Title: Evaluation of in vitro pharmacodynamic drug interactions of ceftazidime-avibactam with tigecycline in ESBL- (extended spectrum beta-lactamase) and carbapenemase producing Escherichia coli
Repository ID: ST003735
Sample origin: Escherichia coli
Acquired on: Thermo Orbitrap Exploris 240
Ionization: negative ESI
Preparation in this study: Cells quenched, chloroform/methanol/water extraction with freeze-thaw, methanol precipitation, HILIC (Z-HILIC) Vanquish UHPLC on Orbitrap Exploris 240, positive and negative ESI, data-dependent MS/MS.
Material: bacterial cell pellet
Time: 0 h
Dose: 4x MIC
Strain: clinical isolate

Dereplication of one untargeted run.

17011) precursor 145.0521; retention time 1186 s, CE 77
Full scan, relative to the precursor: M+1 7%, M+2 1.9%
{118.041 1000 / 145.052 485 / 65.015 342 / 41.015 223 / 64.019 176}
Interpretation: C7H5N4-; most likely C7H6N4 as [M-H]-. No structure assigned.
Assigned peaks: 145.052 C7H5N4- (precursor); 118.041 C6H4N3- (loss of HCN); 65.015 C3HN2- (loss of C4H4N2); 64.019 C4H2N- (loss of C3H3N3)

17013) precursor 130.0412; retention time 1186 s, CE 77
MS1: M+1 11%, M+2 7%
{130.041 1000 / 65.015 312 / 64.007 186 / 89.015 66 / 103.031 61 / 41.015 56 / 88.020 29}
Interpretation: Ion formula C7H4N3-; adduct and structure open.
Assigned peaks: 130.041 C7H4N3- (precursor); 65.015 C3HN2- (loss of C4H3N); 64.007 C3N2-•

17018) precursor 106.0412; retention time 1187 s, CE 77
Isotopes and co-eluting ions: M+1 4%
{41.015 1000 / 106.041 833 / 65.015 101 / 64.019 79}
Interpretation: Ion formula C5H4N3-; adduct and structure open.
Assigned peaks: 106.041 C5H4N3- (precursor); 65.015 C3HN2- (loss of C2H3N); 64.019 C4H2N- (loss of CH2N2)

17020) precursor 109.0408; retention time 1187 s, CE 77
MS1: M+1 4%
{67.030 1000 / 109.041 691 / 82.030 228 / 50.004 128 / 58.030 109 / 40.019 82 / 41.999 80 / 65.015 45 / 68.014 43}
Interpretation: C5H5N2O-; most likely C5H6N2O as [M-H]-. No structure assigned.
Assigned peaks: 109.041 C5H5N2O- (precursor); 82.030 C4H4NO- (loss of HCN); 68.014 C3H2NO- (loss of C2H3N); 67.030 C3H3N2- (loss of C2H2O); 65.015 C3HN2- (loss of C2H4O); 50.004 C3N- (loss of C2H5NO); 41.999 CNO- (loss of C4H5N); 40.019 C2H2N- (loss of C3H3NO)
Candidates for C5H6N2O [M-H]-, with the chance of each: N-[(Z)-2-cyanoethenyl]acetamide, CC(=O)NC=CC#N: 0.30; N-(1-cyanoethenyl)acetamide, C=C(C#N)NC(C)=O: 0.08; none of these: 0.62

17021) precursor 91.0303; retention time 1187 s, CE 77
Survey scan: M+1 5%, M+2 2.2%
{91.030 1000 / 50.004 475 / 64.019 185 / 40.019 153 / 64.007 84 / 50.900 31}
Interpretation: Ion formula C5H3N2-; adduct and structure open.
Assigned peaks: 91.030 C5H3N2- (precursor); 64.019 C4H2N- (loss of HCN); 64.007 C3N2-•; 50.004 C3N- (loss of C2H3N)

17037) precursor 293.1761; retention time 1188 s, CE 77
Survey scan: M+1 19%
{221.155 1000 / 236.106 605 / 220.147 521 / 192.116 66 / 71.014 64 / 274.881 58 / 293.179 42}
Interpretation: Unknown.

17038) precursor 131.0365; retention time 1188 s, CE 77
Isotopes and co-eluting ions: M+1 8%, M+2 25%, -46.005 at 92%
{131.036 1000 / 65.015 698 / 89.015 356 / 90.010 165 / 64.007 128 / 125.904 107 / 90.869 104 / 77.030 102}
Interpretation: Ion formula C6H3N4-; adduct and structure open.
Assigned peaks: 131.036 C6H3N4- (precursor); 90.010 C4N3- (loss of C2H3N); 65.015 C3HN2- (loss of C3H2N2); 64.007 C3N2-•

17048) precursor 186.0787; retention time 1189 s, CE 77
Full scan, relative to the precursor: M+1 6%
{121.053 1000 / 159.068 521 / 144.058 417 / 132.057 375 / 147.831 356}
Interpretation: C9H8N5-; most likely C9H9N5 as [M-H]-. No structure assigned.
Assigned peaks: 159.068 C8H7N4- (loss of HCN); 144.058 C8H6N3- (loss of CH2N2); 132.057 C7H6N3- (loss of C2H2N2); 121.053 C5H5N4- (loss of C4H3N)

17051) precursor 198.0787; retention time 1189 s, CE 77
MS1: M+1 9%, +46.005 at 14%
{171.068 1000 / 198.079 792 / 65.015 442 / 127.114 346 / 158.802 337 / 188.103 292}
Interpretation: Ion formula C10H8N5-; adduct and structure open.
Assigned peaks: 198.079 C10H8N5- (precursor); 171.068 C9H7N4- (loss of HCN); 65.015 C3HN2-
Candidates for C10H9N5 [M-H]-, with the chance of each: N-(1H-imidazol-2-yl)-3H-benzimidazol-5-amine, c1c[nH]c(Nc2ccc3nc[nH]c3c2)n1: 0.10; none of these: 0.90

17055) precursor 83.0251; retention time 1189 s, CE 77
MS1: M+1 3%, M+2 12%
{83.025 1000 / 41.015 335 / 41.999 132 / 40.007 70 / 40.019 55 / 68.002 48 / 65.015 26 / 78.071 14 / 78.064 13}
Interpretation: C3H3N2O-; most likely C3H4N2O as [M-H]-. No structure assigned.
Assigned peaks: 83.025 C3H3N2O- (precursor); 68.002 C2N2O-•; 65.015 C3HN2- (loss of H2O); 41.999 CNO- (loss of C2H3N); 40.019 C2H2N- (loss of HNCO)
Candidates for C3H4N2O [M-H]-, with the chance of each: N-cyanoacetamide, CC(=O)NC#N: 0.31; none of these: 0.69

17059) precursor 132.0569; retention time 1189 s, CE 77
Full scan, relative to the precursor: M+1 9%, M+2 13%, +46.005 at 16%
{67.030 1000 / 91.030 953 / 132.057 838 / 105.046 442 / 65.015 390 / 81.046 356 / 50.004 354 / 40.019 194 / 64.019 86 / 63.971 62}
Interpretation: Ion formula C7H6N3-; adduct and structure open.
Assigned peaks: 132.057 C7H6N3- (precursor); 105.046 C6H5N2- (loss of HCN); 91.030 C5H3N2- (loss of C2H3N); 67.030 C3H3N2- (loss of C4H3N); 65.015 C3HN2- (loss of C4H5N); 64.019 C4H2N- (loss of C3H4N2); 50.004 C3N- (loss of C4H6N2); 40.019 C2H2N- (loss of C5H4N2)

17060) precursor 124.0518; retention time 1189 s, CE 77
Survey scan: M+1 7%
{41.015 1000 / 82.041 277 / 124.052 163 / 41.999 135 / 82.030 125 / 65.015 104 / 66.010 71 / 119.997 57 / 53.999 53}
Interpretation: C5H6N3O-; most likely C5H7N3O as [M-H]-. No structure assigned.
Assigned peaks: 124.052 C5H6N3O- (precursor); 82.041 C3H4N3- (loss of C2H2O); 82.030 C4H4NO- (loss of CH2N2); 65.015 C3HN2- (loss of C2H5NO); 53.999 C2NO- (loss of C3H6N2); 41.999 CNO- (loss of C4H6N2)
Candidates for C5H7N3O [M-H]-, with the chance of each: CC1=NC(=N)NC(=O)C1 (in silico): 0.06; 6-amino-2-imino-3H-pyridin-4-ol, N=C1CC(O)=CC(N)=N1: 0.04; none of these: 0.90

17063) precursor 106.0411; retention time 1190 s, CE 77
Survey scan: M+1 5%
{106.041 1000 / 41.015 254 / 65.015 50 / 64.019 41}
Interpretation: C5H4N3-; most likely C5H5N3 as [M-H]-. No structure assigned.
Assigned peaks: 106.041 C5H4N3- (precursor); 65.015 C3HN2- (loss of C2H3N); 64.019 C4H2N- (loss of CH2N2)
Candidates for C5H5N3 [M-H]-, with the chance of each: 5-ethynyl-1H-imidazol-2-amine, C#Cc1cnc(N)[nH]1: 0.10; CC(CC#N)=NC#N (in silico): 0.04; none of these: 0.86

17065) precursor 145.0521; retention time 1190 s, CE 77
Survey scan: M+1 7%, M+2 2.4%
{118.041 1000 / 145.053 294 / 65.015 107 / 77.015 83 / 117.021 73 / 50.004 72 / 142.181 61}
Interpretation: C7H5N4-; most likely C7H6N4 as [M-H]-. No structure assigned.
Assigned peaks: 145.053 C7H5N4- (precursor); 118.041 C6H4N3- (loss of HCN); 77.015 C4HN2- (loss of C3H4N2); 65.015 C3HN2- (loss of C4H4N2); 50.004 C3N- (loss of C4H5N3)

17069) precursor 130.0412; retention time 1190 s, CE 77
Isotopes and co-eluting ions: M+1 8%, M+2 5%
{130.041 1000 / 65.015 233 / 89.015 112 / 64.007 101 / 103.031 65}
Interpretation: C7H4N3-; most likely C7H5N3 as [M-H]-. No structure assigned.
Assigned peaks: 130.041 C7H4N3- (precursor); 65.015 C3HN2- (loss of C4H3N); 64.007 C3N2-•
Candidates for C7H5N3 [M-H]-, with the chance of each: (4-iminocyclohexa-2,5-dien-1-ylidene)cyanamide, N#CN=C1C=CC(=N)C=C1: 0.05; 2-methylprop-1-ene-1,1,3-tricarbonitrile, CC(CC#N)=C(C#N)C#N: 0.05; Cc1[nH]c(C#N)cc1C#N (in silico): 0.04; none of these: 0.86

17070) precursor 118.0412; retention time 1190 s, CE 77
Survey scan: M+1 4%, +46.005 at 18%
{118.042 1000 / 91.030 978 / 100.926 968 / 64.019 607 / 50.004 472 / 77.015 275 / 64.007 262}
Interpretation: C6H4N3-; most likely C6H5N3 as [M-H]-. No structure assigned.
Assigned peaks: 118.042 C6H4N3- (precursor); 91.030 C5H3N2- (loss of HCN); 77.015 C4HN2- (loss of C2H3N); 64.019 C4H2N- (loss of C2H2N2); 64.007 C3N2-•; 50.004 C3N- (loss of C3H4N2)
Candidates for C6H5N3 [M-H]-, with the chance of each: 5H-pyrrolo[2,3-b]pyrazine, c1cnc2[nH]ccc2n1: 0.07; propane-1,1,3-tricarbonitrile, N#CCCC(C#N)C#N: 0.05; Pyrazolopyrimidine, c1cnc2ccnn2c1: 0.03; none of these: 0.85

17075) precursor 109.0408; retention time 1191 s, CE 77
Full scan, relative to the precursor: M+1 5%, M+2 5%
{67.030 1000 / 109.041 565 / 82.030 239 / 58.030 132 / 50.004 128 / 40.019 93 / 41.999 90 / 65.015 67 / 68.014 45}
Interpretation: C5H5N2O-; most likely C5H6N2O as [M-H]-. No structure assigned.
Assigned peaks: 109.041 C5H5N2O- (precursor); 82.030 C4H4NO- (loss of HCN); 68.014 C3H2NO- (loss of C2H3N); 67.030 C3H3N2- (loss of C2H2O); 65.015 C3HN2- (loss of C2H4O); 50.004 C3N- (loss of C2H5NO); 41.999 CNO- (loss of C4H5N); 40.019 C2H2N- (loss of C3H3NO)
Candidates for C5H6N2O [M-H]-, with the chance of each: N-[(Z)-2-cyanoethenyl]acetamide, CC(=O)NC=CC#N: 0.30; N-(1-cyanoethenyl)acetamide, C=C(C#N)NC(C)=O: 0.08; none of these: 0.62

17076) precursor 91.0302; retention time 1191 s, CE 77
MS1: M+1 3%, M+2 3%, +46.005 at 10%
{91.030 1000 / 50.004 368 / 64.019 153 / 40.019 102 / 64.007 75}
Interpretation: Ion formula C5H3N2-; adduct and structure open.
Assigned peaks: 91.030 C5H3N2- (precursor); 64.019 C4H2N- (loss of HCN); 64.007 C3N2-•; 50.004 C3N- (loss of C2H3N)

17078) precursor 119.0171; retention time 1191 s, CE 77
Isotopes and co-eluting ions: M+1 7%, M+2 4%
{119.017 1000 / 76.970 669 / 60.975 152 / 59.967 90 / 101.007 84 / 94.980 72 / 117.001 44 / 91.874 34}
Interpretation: Ion formula probably C4H7O2S-. Class: Sulfonyls.
Assigned peaks: 119.017 C4H7O2S- (precursor); 101.007 C4H5OS- (loss of H2O); 76.970 CHO2S- (loss of C3H6); 60.975 CHOS- (loss of C3H6O)

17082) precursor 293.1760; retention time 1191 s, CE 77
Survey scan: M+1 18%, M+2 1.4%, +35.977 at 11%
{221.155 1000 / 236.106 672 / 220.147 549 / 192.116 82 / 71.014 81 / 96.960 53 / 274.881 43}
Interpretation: No confident match or formula.

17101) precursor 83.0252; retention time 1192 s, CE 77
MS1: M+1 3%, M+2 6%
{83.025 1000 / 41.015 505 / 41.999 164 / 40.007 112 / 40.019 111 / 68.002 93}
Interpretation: Ion formula C3H3N2O-; adduct and structure open.
Assigned peaks: 83.025 C3H3N2O- (precursor); 68.002 C2N2O-•; 41.999 CNO- (loss of C2H3N); 40.019 C2H2N- (loss of HNCO)

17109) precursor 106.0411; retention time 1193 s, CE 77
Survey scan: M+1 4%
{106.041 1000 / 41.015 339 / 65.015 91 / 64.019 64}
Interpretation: C5H4N3-; most likely C5H5N3 as [M-H]-. No structure assigned.
Assigned peaks: 106.041 C5H4N3- (precursor); 65.015 C3HN2- (loss of C2H3N); 64.019 C4H2N- (loss of CH2N2)
Candidates for C5H5N3 [M-H]-, with the chance of each: 5-ethynyl-1H-imidazol-2-amine, C#Cc1cnc(N)[nH]1: 0.10; CC(CC#N)=NC#N (in silico): 0.04; none of these: 0.86

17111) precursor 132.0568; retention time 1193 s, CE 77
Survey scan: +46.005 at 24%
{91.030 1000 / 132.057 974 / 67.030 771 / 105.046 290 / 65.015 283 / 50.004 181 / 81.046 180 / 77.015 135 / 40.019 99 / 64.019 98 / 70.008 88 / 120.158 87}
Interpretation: Ion formula C7H6N3-; adduct and structure open.
Assigned peaks: 132.057 C7H6N3- (precursor); 105.046 C6H5N2- (loss of HCN); 91.030 C5H3N2- (loss of C2H3N); 77.015 C4HN2- (loss of C3H5N); 67.030 C3H3N2- (loss of C4H3N); 65.015 C3HN2- (loss of C4H5N); 64.019 C4H2N- (loss of C3H4N2); 50.004 C3N- (loss of C4H6N2); 40.019 C2H2N- (loss of C5H4N2)

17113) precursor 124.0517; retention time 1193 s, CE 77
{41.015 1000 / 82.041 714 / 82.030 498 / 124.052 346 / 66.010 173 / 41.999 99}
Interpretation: Ion formula C5H6N3O-; adduct and structure open.
Assigned peaks: 124.052 C5H6N3O- (precursor); 82.041 C3H4N3- (loss of C2H2O); 82.030 C4H4NO- (loss of CH2N2); 41.999 CNO- (loss of C4H6N2)

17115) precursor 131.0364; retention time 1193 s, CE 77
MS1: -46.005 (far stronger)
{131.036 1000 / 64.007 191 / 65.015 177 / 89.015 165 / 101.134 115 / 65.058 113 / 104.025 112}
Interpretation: Ion formula C6H3N4-; adduct and structure open.
Assigned peaks: 131.036 C6H3N4- (precursor); 65.015 C3HN2- (loss of C3H2N2); 64.007 C3N2-•

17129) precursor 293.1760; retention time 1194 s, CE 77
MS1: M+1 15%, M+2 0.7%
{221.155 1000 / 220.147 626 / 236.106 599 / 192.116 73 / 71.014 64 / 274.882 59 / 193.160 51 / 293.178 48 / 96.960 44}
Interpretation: Unassigned.

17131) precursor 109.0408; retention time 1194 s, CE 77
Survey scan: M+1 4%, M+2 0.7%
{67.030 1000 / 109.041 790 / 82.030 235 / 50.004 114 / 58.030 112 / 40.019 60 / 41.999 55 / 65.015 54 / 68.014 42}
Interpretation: C5H5N2O-; most likely C5H6N2O as [M-H]-. No structure assigned.
Assigned peaks: 109.041 C5H5N2O- (precursor); 82.030 C4H4NO- (loss of HCN); 68.014 C3H2NO- (loss of C2H3N); 67.030 C3H3N2- (loss of C2H2O); 65.015 C3HN2- (loss of C2H4O); 50.004 C3N- (loss of C2H5NO); 41.999 CNO- (loss of C4H5N); 40.019 C2H2N- (loss of C3H3NO)
Candidates for C5H6N2O [M-H]-, with the chance of each: N-[(Z)-2-cyanoethenyl]acetamide, CC(=O)NC=CC#N: 0.30; N-(1-cyanoethenyl)acetamide, C=C(C#N)NC(C)=O: 0.08; none of these: 0.62

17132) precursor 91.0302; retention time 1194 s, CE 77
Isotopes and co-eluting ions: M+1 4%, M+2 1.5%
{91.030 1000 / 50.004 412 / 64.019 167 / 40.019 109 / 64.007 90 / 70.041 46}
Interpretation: Ion formula C5H3N2-; adduct and structure open.
Assigned peaks: 91.030 C5H3N2- (precursor); 64.019 C4H2N- (loss of HCN); 64.007 C3N2-•; 50.004 C3N- (loss of C2H3N)

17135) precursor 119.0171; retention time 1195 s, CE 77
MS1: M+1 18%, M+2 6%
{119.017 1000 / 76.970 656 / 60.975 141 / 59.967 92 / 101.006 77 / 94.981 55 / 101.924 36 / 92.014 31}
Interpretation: Unknown.

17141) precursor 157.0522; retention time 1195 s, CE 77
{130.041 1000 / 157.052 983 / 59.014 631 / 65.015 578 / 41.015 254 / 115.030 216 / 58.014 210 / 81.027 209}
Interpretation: C8H5N4-; most likely C8H6N4 as [M-H]-. No structure assigned.
Assigned peaks: 157.052 C8H5N4- (precursor); 130.041 C7H4N3- (loss of HCN); 65.015 C3HN2- (loss of C5H4N2)
Candidates for C8H6N4 [M-H]-, with the chance of each: [3-(cyanoamino)phenyl]cyanamide, N#CNc1cccc(NC#N)c1: 0.06; [2-(cyanoamino)phenyl]cyanamide, N#CNc1ccccc1NC#N: 0.06; quinoxaline-2,3-diimine, N=C1N=c2ccccc2=NC1=N: 0.05; [4-(cyanoamino)phenyl]cyanamide, N#CNc1ccc(NC#N)cc1: 0.04; none of these: 0.79

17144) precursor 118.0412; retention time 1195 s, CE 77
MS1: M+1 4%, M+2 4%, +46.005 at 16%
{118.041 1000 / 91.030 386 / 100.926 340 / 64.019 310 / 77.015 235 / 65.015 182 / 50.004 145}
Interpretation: C6H4N3-; most likely C6H5N3 as [M-H]-. No structure assigned.
Assigned peaks: 118.041 C6H4N3- (precursor); 91.030 C5H3N2- (loss of HCN); 77.015 C4HN2- (loss of C2H3N); 65.015 C3HN2- (loss of C3H3N); 64.019 C4H2N- (loss of C2H2N2); 50.004 C3N- (loss of C3H4N2)
Candidates for C6H5N3 [M-H]-, with the chance of each: 5H-pyrrolo[2,3-b]pyrazine, c1cnc2[nH]ccc2n1: 0.07; propane-1,1,3-tricarbonitrile, N#CCCC(C#N)C#N: 0.05; Pyrazolopyrimidine, c1cnc2ccnn2c1: 0.03; none of these: 0.85

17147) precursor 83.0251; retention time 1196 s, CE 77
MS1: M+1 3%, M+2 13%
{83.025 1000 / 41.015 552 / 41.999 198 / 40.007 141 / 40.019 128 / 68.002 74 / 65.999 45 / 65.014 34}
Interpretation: Ion formula C3H3N2O-; adduct and structure open.
Assigned peaks: 83.025 C3H3N2O- (precursor); 68.002 C2N2O-•; 65.999 C3NO- (loss of NH3); 65.014 C3HN2- (loss of H2O); 41.999 CNO- (loss of C2H3N); 40.019 C2H2N- (loss of HNCO)

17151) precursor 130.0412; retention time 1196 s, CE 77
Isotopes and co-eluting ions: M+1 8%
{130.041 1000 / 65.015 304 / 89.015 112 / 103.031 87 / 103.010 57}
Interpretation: C7H4N3-; most likely C7H5N3 as [M-H]-. No structure assigned.
Assigned peaks: 130.041 C7H4N3- (precursor); 65.015 C3HN2- (loss of C4H3N)
Candidates for C7H5N3 [M-H]-, with the chance of each: 2-methylprop-1-ene-1,1,3-tricarbonitrile, CC(CC#N)=C(C#N)C#N: 0.15; 2-(1,3-dihydropyrrol-2-ylidene)propanedinitrile, N#CC(C#N)=C1CC=CN1: 0.04; Cc1[nH]c(C#N)cc1C#N (in silico): 0.03; (4-iminocyclohexa-2,5-dien-1-ylidene)cyanamide, N#CN=C1C=CC(=N)C=C1: 0.03; none of these: 0.75
